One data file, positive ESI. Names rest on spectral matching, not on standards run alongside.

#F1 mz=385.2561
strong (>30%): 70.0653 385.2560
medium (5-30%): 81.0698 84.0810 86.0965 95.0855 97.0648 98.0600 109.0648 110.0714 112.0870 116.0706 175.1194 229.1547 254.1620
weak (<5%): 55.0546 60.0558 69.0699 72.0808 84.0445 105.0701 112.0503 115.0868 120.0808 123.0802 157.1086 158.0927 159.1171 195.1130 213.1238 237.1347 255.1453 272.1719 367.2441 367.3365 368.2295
Level 3: C17H32N6O4 | [M+H]+ | C(N)(C(=O)N1CCCC1C(=O)NC(CCCN=C(N)N)C(=O)O)C(C)CC or isomer. Retention 0.9 min.

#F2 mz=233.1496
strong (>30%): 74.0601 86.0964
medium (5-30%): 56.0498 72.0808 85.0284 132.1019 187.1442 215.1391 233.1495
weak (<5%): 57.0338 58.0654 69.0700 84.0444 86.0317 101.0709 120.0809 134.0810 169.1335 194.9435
Composition C10H21N2O4+; not identified further. Class: Carboxylic acids and derivatives. Confidence 1.00. Retention 1.2 min.

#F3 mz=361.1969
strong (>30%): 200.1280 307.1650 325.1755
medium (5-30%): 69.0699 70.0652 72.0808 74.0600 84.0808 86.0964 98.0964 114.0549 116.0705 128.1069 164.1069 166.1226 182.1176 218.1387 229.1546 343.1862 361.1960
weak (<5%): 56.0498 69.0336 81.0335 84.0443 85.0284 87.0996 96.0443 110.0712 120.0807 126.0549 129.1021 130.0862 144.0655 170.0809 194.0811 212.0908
C16H29N2O7+; most likely C16H28N2O7 as [M+H]+. No structure assigned. Confidence 0.76. Retention 2.3 min.

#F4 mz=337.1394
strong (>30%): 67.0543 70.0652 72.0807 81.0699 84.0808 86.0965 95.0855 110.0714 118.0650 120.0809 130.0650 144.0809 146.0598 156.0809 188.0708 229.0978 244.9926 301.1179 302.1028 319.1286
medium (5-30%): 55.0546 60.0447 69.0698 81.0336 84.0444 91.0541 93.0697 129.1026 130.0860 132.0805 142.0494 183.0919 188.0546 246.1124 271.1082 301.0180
Formula only (level 4): C16H20N2O6, [M+H]+. Retention 1.4 min.

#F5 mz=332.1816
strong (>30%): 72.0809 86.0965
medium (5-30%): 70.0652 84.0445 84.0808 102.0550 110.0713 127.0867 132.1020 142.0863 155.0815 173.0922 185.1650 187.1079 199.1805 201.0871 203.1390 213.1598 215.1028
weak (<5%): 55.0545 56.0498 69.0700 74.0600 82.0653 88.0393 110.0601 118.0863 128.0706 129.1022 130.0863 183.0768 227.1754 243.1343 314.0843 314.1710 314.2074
C14H26N3O6+; most likely C14H25N3O6 as [M+H]+. No structure assigned. Confidence 0.97. Retention 2.2 min.

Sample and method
Organism: Mus musculus
Instrument: Q Exactive
Study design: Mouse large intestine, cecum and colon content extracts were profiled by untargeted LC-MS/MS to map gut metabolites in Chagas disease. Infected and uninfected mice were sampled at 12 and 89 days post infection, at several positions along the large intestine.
This injection: method: reverse phase C8, positive ESI, Q Exactive Plus, ddMS2; treatment: uninfected control; time: 89 days post infection; material: colon contents
Dataset: Mice GIMap Large-Intestine Positive
